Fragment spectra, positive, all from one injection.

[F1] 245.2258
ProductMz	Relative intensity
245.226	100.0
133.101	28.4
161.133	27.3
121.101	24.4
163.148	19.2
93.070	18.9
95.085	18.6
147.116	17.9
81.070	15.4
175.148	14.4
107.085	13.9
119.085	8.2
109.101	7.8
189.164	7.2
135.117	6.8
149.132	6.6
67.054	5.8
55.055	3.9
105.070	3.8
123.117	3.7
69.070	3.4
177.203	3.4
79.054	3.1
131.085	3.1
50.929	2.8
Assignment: Ion formula C18H29+; adduct and structure open. (p = 1.00). RT 7.3 min.
Peak formulas, by exact mass: 245.226 C18H29+ (precursor); 189.164 C14H21+ loss of C4H8; 175.148 C13H19+ loss of C5H10; 163.148 C12H19+ loss of C6H10; 161.133 C12H17+ loss of C6H12; 149.132 C11H17+ loss of C7H12; 147.116 C11H15+ loss of C7H14; 135.117 C10H15+ loss of C8H14; 133.101 C10H13+ loss of C8H16; 131.085 C10H11+ loss of C8H18; 123.117 C9H15+ loss of C9H14; 121.101 C9H13+ loss of C9H16; 119.085 C9H11+ loss of C9H18; 109.101 C8H13+ loss of C10H16; 107.085 C8H11+ loss of C10H18; 105.070 C8H9+ loss of C10H20; 95.085 C7H11+ loss of C11H18; 93.070 C7H9+ loss of C11H20; 81.070 C6H9+ loss of C12H20; 79.054 C6H7+ loss of C12H22; 69.070 C5H9+ loss of C13H20; 67.054 C5H7+ loss of C13H22; 55.055 C4H7+ loss of C14H22

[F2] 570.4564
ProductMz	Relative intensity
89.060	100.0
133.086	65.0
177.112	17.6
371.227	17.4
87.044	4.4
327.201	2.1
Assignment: C29H64NO9+; most likely C29H60O9 as [M+NH4]+. No structure assigned. (p = 0.96). RT 7.4 min.
Structure candidates for C29H60O9 [M+NH4]+, most likely first: CCCCCCCCCCCC(C)OCCOCCOCCOCCOCCOCCOCCOCCO: 0.26; CCCCCCCCCCCCCOCCOCCOCCOCCOCCOCCOCCOCCO: 0.14; CCCCCCCCCCC(CC)OCCOCCOCCOCCOCCOCCOCCOCCO (in silico): 0.04; CCCCCCC(CCCCCC)OCCOCCOCCOCCOCCOCCOCCOCCO (in silico): 0.03; not listed: 0.53
Peak formulas, by exact mass: 371.227 C16H35O9+ loss of C13H29N; 177.112 C8H17O4+; 133.086 C6H13O3+; 89.060 C4H9O2+; 87.044 C4H7O2+

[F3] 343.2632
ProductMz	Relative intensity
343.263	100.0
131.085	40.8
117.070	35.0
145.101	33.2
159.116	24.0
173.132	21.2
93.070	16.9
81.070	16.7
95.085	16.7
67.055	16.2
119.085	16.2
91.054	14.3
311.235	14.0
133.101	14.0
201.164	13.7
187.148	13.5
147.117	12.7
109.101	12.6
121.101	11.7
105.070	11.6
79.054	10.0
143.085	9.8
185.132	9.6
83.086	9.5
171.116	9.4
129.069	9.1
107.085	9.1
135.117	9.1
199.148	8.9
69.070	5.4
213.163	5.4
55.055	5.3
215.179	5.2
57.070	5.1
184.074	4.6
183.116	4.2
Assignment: Ion formula C23H35O2+; adduct and structure open. (p = 1.00). RT 7.4 min.
Peak formulas, by exact mass: 343.263 C23H35O2+ (precursor); 215.179 C16H23+ loss of C7H12O2; 213.163 C16H21+ loss of C7H14O2; 201.164 C15H21+ loss of C8H14O2; 199.148 C15H19+ loss of C8H16O2; 187.148 C14H19+ loss of C9H16O2; 185.132 C14H17+ loss of C9H18O2; 183.116 C14H15+ loss of C9H20O2; 173.132 C13H17+ loss of C10H18O2; 171.116 C13H15+ loss of C10H20O2; 159.116 C12H15+ loss of C11H20O2; 147.117 C11H15+ loss of C12H20O2; 145.101 C11H13+ loss of C12H22O2; 143.085 C11H11+; 135.117 C10H15+; 133.101 C10H13+; 131.085 C10H11+; 129.069 C10H9+; 121.101 C9H13+; 119.085 C9H11+; 117.070 C9H9+; 109.101 C8H13+; 107.085 C8H11+; 105.070 C8H9+; 95.085 C7H11+; 93.070 C7H9+; 91.054 C7H7+; 83.086 C6H11+; 81.070 C6H9+; 79.054 C6H7+; 69.070 C5H9+; 67.055 C5H7+; 57.070 C4H9+; 55.055 C4H7+

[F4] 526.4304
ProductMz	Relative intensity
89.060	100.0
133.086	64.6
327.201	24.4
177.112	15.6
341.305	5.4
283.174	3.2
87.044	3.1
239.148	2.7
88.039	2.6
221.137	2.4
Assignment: C27H60NO8+; most likely C27H56O8 as [M+NH4]+. No structure assigned. (p = 0.98). RT 7.4 min.
Structure candidates for C27H56O8 [M+NH4]+, most likely first: CCCCCCCCCCCCCOCCOCCOCCOCCOCCOCCOCCO: 0.19; CCCCCCCCCCCC(C)OCCOCCOCCOCCOCCOCCOCCO (in silico): 0.10; not listed: 0.71
Peak formulas, by exact mass: 327.201 C14H31O8+ loss of C13H29N

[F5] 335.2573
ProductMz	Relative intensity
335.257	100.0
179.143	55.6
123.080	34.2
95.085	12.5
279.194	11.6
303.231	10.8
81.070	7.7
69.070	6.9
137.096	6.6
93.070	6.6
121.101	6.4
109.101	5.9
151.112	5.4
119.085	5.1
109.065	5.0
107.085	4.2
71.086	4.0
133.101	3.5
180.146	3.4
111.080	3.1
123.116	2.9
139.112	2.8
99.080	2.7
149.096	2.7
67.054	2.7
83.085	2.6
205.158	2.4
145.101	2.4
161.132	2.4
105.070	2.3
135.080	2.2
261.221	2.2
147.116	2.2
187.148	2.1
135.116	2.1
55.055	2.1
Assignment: Ion formula C21H35O3+; adduct and structure open. (p = 1.00). RT 7.4 min.
Peak formulas, by exact mass: 335.257 C21H35O3+ (precursor); 303.231 C20H31O2+ loss of CH4O; 279.194 C17H27O3+ loss of C4H8; 205.158 C14H21O+ loss of C7H14O2; 179.143 C12H19O+ loss of C9H16O2; 161.132 C12H17+ loss of C9H18O3; 151.112 C10H15O+ loss of C11H20O2; 149.096 C10H13O+ loss of C11H22O2; 145.101 C11H13+ loss of C10H22O3; 139.112 C9H15O+ loss of C12H20O2; 137.096 C9H13O+ loss of C12H22O2; 133.101 C10H13+; 123.116 C9H15+; 123.080 C8H11O+; 121.101 C9H13+; 119.085 C9H11+; 111.080 C7H11O+; 109.101 C8H13+; 109.065 C7H9O+; 107.085 C8H11+; 105.070 C8H9+; 99.080 C6H11O+; 95.085 C7H11+; 93.070 C7H9+; 83.085 C6H11+; 81.070 C6H9+; 71.086 C5H11+; 69.070 C5H9+; 67.054 C5H7+

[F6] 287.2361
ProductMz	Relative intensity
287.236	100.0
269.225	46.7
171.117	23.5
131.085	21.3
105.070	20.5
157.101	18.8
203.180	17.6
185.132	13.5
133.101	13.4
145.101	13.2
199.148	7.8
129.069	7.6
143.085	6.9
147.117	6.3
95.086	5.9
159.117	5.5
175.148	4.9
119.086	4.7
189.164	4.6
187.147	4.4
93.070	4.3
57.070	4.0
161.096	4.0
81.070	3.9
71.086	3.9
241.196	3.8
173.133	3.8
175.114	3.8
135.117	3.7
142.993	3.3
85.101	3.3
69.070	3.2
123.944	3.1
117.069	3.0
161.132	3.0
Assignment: Ion formula C20H31O+; adduct and structure open. (p = 1.00). RT 7.4 min.
Peak formulas, by exact mass: 287.236 C20H31O+ (precursor); 269.225 C20H29+ loss of H2O; 203.180 C15H23+ loss of C5H8O; 199.148 C15H19+ loss of C5H12O; 189.164 C14H21+ loss of C6H10O; 187.147 C14H19+ loss of C6H12O; 185.132 C14H17+ loss of C6H14O; 175.148 C13H19+ loss of C7H12O; 173.133 C13H17+ loss of C7H14O; 171.117 C13H15+ loss of C7H16O; 161.132 C12H17+ loss of C8H14O; 161.096 C11H13O+ loss of C9H18; 159.117 C12H15+ loss of C8H16O; 157.101 C12H13+ loss of C8H18O; 147.117 C11H15+ loss of C9H16O; 145.101 C11H13+ loss of C9H18O; 143.085 C11H11+ loss of C9H20O; 135.117 C10H15+ loss of C10H16O; 133.101 C10H13+ loss of C10H18O; 131.085 C10H11+ loss of C10H20O; 129.069 C10H9+ loss of C10H22O; 119.086 C9H11+ loss of C11H20O; 117.069 C9H9+ loss of C11H22O; 105.070 C8H9+ loss of C12H22O; 95.086 C7H11+ loss of C13H20O; 93.070 C7H9+ loss of C13H22O; 85.101 C6H13+; 81.070 C6H9+; 71.086 C5H11+; 69.070 C5H9+; 57.070 C4H9+

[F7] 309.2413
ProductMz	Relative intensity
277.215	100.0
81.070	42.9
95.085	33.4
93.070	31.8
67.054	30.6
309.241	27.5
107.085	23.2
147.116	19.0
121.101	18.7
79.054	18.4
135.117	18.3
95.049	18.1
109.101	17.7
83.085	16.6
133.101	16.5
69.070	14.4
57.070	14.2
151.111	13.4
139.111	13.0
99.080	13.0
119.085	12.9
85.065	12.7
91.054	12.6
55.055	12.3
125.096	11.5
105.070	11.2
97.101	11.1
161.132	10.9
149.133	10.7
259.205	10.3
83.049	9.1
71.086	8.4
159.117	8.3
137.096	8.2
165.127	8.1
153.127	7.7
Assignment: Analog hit: FA 18:1;O methyl ester | [M+H-H2O]+ | delta +13.9793 | +O -H2. 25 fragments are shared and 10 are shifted. That gives C19H33O3+. Most simply CH2 oxidized to a carbonyl, position undetermined. The formula is firmer than the structure. RT 7.4 min.
Peak formulas, by exact mass: 309.241 C19H33O3+ (precursor); 277.215 C18H29O2+ loss of CH4O; 259.205 C18H27O+ loss of CH6O2; 165.127 C11H17O+ loss of C8H16O2; 161.132 C12H17+ loss of C7H16O3; 153.127 C10H17O+ loss of C9H16O2; 151.111 C10H15O+ loss of C9H18O2; 149.133 C11H17+ loss of C8H16O3; 147.116 C11H15+ loss of C8H18O3; 139.111 C9H15O+ loss of C10H18O2; 137.096 C9H13O+ loss of C10H20O2; 135.117 C10H15+ loss of C9H18O3; 133.101 C10H13+ loss of C9H20O3; 125.096 C8H13O+ loss of C11H20O2; 121.101 C9H13+ loss of C10H20O3; 119.085 C9H11+ loss of C10H22O3; 109.101 C8H13+; 107.085 C8H11+; 105.070 C8H9+; 99.080 C6H11O+; 97.101 C7H13+; 95.085 C7H11+; 95.049 C6H7O+; 93.070 C7H9+; 91.054 C7H7+; 85.065 C5H9O+; 83.085 C6H11+; 83.049 C5H7O+; 81.070 C6H9+; 79.054 C6H7+; 71.086 C5H11+; 69.070 C5H9+; 67.054 C5H7+; 57.070 C4H9+; 55.055 C4H7+

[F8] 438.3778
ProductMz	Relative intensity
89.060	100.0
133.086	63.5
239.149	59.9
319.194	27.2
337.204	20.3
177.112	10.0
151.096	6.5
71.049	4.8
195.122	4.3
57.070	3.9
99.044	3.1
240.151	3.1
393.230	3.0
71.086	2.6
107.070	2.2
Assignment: C23H52NO6+; most likely C23H48O6 as [M+NH4]+. No structure assigned. Likely class: Organooxygen compounds. (p = 0.97). RT 7.4 min.
Structure candidates for C23H48O6 [M+NH4]+, most likely first: 2-[2-[2-[2-(2-tridecoxyethoxy)ethoxy]ethoxy]ethoxy]ethanol, CCCCCCCCCCCCCOCCOCCOCCOCCOCCO: 0.14; CCCCCCCCCCCC(C)OCCOCCOCCOCCOCCO (in silico): 0.09; CCCCCCCC(CCCCC)OCCOCCOCCOCCOCCO: 0.03; not listed: 0.74
Peak formulas, by exact mass: 239.149 C10H23O6+ loss of C13H29N; 195.122 C8H19O5+; 151.096 C6H15O4+; 71.049 C4H7O+

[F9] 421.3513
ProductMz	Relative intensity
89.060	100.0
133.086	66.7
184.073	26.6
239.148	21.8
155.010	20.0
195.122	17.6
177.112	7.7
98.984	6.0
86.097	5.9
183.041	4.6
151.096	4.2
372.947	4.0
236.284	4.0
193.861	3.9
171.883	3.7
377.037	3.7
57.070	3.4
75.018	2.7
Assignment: C23H49O6+; most likely C23H48O6 as [M+H]+. No structure assigned. (p = 0.93). RT 7.4 min.
Structure candidates for C23H48O6 [M+H]+, most likely first: 2-[2-[2-[2-(2-tridecoxyethoxy)ethoxy]ethoxy]ethoxy]ethanol, CCCCCCCCCCCCCOCCOCCOCCOCCOCCO: 0.12; CCCCCCCCCCCC(C)OCCOCCOCCOCCOCCO (in silico): 0.03; not listed: 0.85
Peak formulas, by exact mass: 239.148 C10H23O6+ loss of C13H26; 195.122 C8H19O5+; 151.096 C6H15O4+

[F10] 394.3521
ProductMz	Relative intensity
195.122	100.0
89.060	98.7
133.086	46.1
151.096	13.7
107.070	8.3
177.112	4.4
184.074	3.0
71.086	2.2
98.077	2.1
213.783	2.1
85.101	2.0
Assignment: C21H48NO5+; most likely C21H44O5 as [M+NH4]+. No structure assigned. Likely class: Organooxygen compounds. (p = 0.98). RT 7.4 min.
Structure candidates for C21H44O5 [M+NH4]+, most likely first: 2-[2-[2-(2-tridecoxyethoxy)ethoxy]ethoxy]ethanol, CCCCCCCCCCCCCOCCOCCOCCOCCO: 0.13; 2-[2-[2-(2-tridecan-7-yloxyethoxy)ethoxy]ethoxy]ethanol, CCCCCCC(CCCCCC)OCCOCCOCCOCCO: 0.06; CCCCCCCCCCCC(C)OCCOCCOCCOCCO (in silico): 0.04; not listed: 0.77
Peak formulas, by exact mass: 195.122 C8H19O5+ loss of C13H29N; 151.096 C6H15O4+; 107.070 C4H11O3+

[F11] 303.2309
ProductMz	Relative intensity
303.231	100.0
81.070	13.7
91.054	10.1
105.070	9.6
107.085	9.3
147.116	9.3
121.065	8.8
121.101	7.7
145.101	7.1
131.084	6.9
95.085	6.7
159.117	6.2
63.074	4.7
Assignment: Ion formula C20H31O2+; adduct and structure open. Likely class: Steroids and steroid derivatives. (p = 1.00). RT 7.5 min.
Structure candidates for C20H30O2 [M+H]+, most likely first: Stenbolone, CC1=CC2(C)C(CCC3C2CCC2(C)C(O)CCC32)CC1=O: 0.23; Methyl-1-testosterone, CC12C=CC(=O)CC1CCC1C2CCC2(C)C1CCC2(C)O: 0.08; CC12CCC3C(CCC4CC=C(C=O)CC43C)C1CCC2O: 0.04; Metenolone, CC1=CC(=O)CC2CCC3C4CCC(O)C4(C)CCC3C12C: 0.04; not listed: 0.61
Peak formulas, by exact mass: 303.231 C20H31O2+ (precursor); 159.117 C12H15+ loss of C8H16O2; 147.116 C11H15+ loss of C9H16O2; 145.101 C11H13+ loss of C9H18O2; 121.101 C9H13+ loss of C11H18O2; 121.065 C8H9O+ loss of C12H22O; 107.085 C8H11+ loss of C12H20O2; 105.070 C8H9+ loss of C12H22O2; 95.085 C7H11+; 91.054 C7H7+; 81.070 C6H9+

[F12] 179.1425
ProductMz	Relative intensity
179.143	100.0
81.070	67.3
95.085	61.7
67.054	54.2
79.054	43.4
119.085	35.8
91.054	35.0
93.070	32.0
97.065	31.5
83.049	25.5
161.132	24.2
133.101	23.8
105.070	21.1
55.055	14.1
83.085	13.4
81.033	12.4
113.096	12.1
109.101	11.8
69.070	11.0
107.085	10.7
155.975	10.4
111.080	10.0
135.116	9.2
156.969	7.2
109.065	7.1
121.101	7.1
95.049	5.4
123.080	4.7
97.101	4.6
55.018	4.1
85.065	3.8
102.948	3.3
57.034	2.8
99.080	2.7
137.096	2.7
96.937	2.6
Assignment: Ion formula C12H19O+; adduct and structure open. (p = 0.99). RT 7.5 min.
Peak formulas, by exact mass: 179.143 C12H19O+ (precursor); 161.132 C12H17+ loss of H2O; 135.116 C10H15+ loss of C2H4O; 133.101 C10H13+ loss of C2H6O; 123.080 C8H11O+ loss of C4H8; 121.101 C9H13+ loss of C3H6O; 119.085 C9H11+ loss of C3H8O; 113.096 C7H13O+ loss of C5H6; 111.080 C7H11O+ loss of C5H8; 109.101 C8H13+ loss of C4H6O; 109.065 C7H9O+ loss of C5H10; 107.085 C8H11+ loss of C4H8O; 105.070 C8H9+ loss of C4H10O; 99.080 C6H11O+ loss of C6H8; 97.101 C7H13+ loss of C5H6O; 97.065 C6H9O+ loss of C6H10; 95.085 C7H11+ loss of C5H8O; 95.049 C6H7O+ loss of C6H12; 93.070 C7H9+ loss of C5H10O; 91.054 C7H7+ loss of C5H12O; 85.065 C5H9O+ loss of C7H10; 83.085 C6H11+ loss of C6H8O; 83.049 C5H7O+ loss of C7H12; 81.070 C6H9+ loss of C6H10O; 81.033 C5H5O+ loss of C7H14; 79.054 C6H7+ loss of C6H12O; 69.070 C5H9+ loss of C7H10O; 67.054 C5H7+ loss of C7H12O; 57.034 C3H5O+ loss of C9H14; 55.055 C4H7+ loss of C8H12O; 55.018 C3H3O+ loss of C9H16

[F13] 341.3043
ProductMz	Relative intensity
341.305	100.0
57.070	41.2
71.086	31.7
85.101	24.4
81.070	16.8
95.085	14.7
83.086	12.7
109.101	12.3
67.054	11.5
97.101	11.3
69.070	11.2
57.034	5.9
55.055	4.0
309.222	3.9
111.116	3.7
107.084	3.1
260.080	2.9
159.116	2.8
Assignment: Ion formula C21H41O3+; adduct and structure open. (p = 1.00). RT 7.5 min.
Peak formulas, by exact mass: 341.305 C21H41O3+ (precursor); 159.116 C12H15+ loss of C9H26O3; 111.116 C8H15+; 109.101 C8H13+; 107.084 C8H11+; 97.101 C7H13+; 95.085 C7H11+; 85.101 C6H13+; 83.086 C6H11+; 81.070 C6H9+; 71.086 C5H11+; 69.070 C5H9+; 67.054 C5H7+; 57.070 C4H9+; 57.034 C3H5O+; 55.055 C4H7+

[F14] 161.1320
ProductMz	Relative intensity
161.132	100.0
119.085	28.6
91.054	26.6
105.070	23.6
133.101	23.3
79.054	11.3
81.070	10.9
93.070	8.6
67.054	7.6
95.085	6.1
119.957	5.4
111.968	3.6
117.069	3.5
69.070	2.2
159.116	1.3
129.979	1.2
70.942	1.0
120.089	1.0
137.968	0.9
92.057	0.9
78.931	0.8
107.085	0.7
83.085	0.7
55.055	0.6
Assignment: Ion formula C12H17+; adduct and structure open. (p = 0.99) Possibly an in-source product of F12. RT 7.5 min.
Peak formulas, by exact mass: 161.132 C12H17+ (precursor); 133.101 C10H13+ loss of C2H4; 119.085 C9H11+ loss of C3H6; 117.069 C9H9+ loss of C3H8; 105.070 C8H9+ loss of C4H8; 95.085 C7H11+ loss of C5H6; 93.070 C7H9+ loss of C5H8; 91.054 C7H7+ loss of C5H10; 81.070 C6H9+ loss of C6H8; 79.054 C6H7+ loss of C6H10; 69.070 C5H9+ loss of C7H8; 67.054 C5H7+ loss of C7H10

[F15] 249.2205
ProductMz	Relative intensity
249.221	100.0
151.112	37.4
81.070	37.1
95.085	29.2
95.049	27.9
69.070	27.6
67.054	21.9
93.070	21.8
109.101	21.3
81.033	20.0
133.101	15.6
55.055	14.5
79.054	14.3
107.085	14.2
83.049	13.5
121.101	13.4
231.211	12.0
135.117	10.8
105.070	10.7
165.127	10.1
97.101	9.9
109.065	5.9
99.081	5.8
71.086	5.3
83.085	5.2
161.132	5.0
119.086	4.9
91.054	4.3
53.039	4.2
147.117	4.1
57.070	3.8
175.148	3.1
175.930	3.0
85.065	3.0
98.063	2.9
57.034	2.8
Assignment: Ion formula C17H29O+; adduct and structure open. (p = 1.00). RT 7.5 min.
Peak formulas, by exact mass: 249.221 C17H29O+ (precursor); 231.211 C17H27+ loss of H2O; 175.148 C13H19+ loss of C4H10O; 165.127 C11H17O+ loss of C6H12; 161.132 C12H17+ loss of C5H12O; 151.112 C10H15O+ loss of C7H14; 147.117 C11H15+ loss of C6H14O; 135.117 C10H15+ loss of C7H14O; 133.101 C10H13+ loss of C7H16O; 121.101 C9H13+ loss of C8H16O; 119.086 C9H11+ loss of C8H18O; 109.101 C8H13+ loss of C9H16O; 109.065 C7H9O+ loss of C10H20; 107.085 C8H11+ loss of C9H18O; 105.070 C8H9+ loss of C9H20O; 99.081 C6H11O+ loss of C11H18; 97.101 C7H13+ loss of C10H16O; 95.085 C7H11+ loss of C10H18O; 95.049 C6H7O+ loss of C11H22; 93.070 C7H9+ loss of C10H20O; 91.054 C7H7+ loss of C10H22O; 85.065 C5H9O+ loss of C12H20; 83.085 C6H11+ loss of C11H18O; 83.049 C5H7O+ loss of C12H22; 81.070 C6H9+ loss of C11H20O; 81.033 C5H5O+ loss of C12H24; 79.054 C6H7+ loss of C11H22O; 71.086 C5H11+ loss of C12H18O; 69.070 C5H9+ loss of C12H20O; 67.054 C5H7+ loss of C12H22O; 57.070 C4H9+ loss of C13H20O; 57.034 C3H5O+ loss of C14H24; 55.055 C4H7+ loss of C13H22O; 53.039 C4H5+ loss of C13H24O

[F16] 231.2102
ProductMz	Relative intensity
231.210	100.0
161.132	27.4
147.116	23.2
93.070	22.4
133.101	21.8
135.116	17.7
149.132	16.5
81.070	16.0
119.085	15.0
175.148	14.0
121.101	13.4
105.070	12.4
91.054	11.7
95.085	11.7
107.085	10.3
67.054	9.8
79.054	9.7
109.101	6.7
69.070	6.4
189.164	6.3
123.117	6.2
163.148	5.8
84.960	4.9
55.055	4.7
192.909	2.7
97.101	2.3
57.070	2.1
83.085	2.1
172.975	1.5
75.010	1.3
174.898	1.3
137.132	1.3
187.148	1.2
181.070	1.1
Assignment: Ion formula C17H27+; adduct and structure open. (p = 1.00). RT 7.5 min.
Peak formulas, by exact mass: 231.210 C17H27+ (precursor); 189.164 C14H21+ loss of C3H6; 187.148 C14H19+ loss of C3H8; 175.148 C13H19+ loss of C4H8; 163.148 C12H19+ loss of C5H8; 161.132 C12H17+ loss of C5H10; 149.132 C11H17+ loss of C6H10; 147.116 C11H15+ loss of C6H12; 137.132 C10H17+ loss of C7H10; 135.116 C10H15+ loss of C7H12; 133.101 C10H13+ loss of C7H14; 123.117 C9H15+ loss of C8H12; 121.101 C9H13+ loss of C8H14; 119.085 C9H11+ loss of C8H16; 109.101 C8H13+ loss of C9H14; 107.085 C8H11+ loss of C9H16; 105.070 C8H9+ loss of C9H18; 97.101 C7H13+ loss of C10H14; 95.085 C7H11+ loss of C10H16; 93.070 C7H9+ loss of C10H18; 91.054 C7H7+ loss of C10H20; 83.085 C6H11+ loss of C11H16; 81.070 C6H9+ loss of C11H18; 79.054 C6H7+ loss of C11H20; 69.070 C5H9+ loss of C12H18; 67.054 C5H7+ loss of C12H20; 57.070 C4H9+ loss of C13H18; 55.055 C4H7+ loss of C13H20

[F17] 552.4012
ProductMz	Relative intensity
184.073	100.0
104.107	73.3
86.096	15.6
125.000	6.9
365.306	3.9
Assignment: lysophosphatidylcholine; LPC 20:0; C28H58NO7P; [M+H]+. RT 7.6 min.
Peak formulas, by exact mass: 184.073 C5H15NO4P+; 125.000 C2H6O4P+; 104.107 C5H14NO+; 86.096 C5H12N+

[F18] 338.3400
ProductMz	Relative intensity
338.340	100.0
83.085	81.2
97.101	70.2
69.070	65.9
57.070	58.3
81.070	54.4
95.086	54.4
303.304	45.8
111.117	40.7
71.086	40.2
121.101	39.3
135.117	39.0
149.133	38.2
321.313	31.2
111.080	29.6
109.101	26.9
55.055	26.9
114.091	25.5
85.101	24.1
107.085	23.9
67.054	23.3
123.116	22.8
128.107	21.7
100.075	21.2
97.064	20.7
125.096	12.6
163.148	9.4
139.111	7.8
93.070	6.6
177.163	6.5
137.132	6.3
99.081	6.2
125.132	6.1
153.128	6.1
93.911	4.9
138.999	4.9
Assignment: C22H43NO, seen as [M+H]+: FA 22:1 amide. RT 7.6 min.
Peak formulas, by exact mass: 338.340 C22H44NO+ (precursor); 303.304 C22H39+ loss of H2O + NH3; 177.163 C13H21+ loss of C9H23NO; 163.148 C12H19+ loss of C10H25NO; 149.133 C11H17+ loss of C11H27NO; 139.111 C9H15O+ loss of C13H29N; 137.132 C10H17+; 135.117 C10H15+; 128.107 C7H14NO+; 125.132 C9H17+; 125.096 C8H13O+; 123.116 C9H15+; 121.101 C9H13+; 114.091 C6H12NO+; 111.117 C8H15+; 111.080 C7H11O+; 109.101 C8H13+; 107.085 C8H11+; 100.075 C5H10NO+; 97.101 C7H13+; 97.064 C6H9O+; 95.086 C7H11+; 93.070 C7H9+; 85.101 C6H13+; 83.085 C6H11+; 81.070 C6H9+; 71.086 C5H11+; 69.070 C5H9+; 67.054 C5H7+; 57.070 C4H9+; 55.055 C4H7+

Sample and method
Source: Mus musculus
Acquired on: Q Exactive
Preparation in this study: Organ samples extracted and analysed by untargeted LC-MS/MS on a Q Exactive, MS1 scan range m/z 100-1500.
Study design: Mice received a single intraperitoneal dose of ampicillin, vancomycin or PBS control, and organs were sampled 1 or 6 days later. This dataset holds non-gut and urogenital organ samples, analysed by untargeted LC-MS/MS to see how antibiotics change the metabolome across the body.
Sex: female
Material: heart
Study: ABX 3D Mouse Plates 22-28
MassIVE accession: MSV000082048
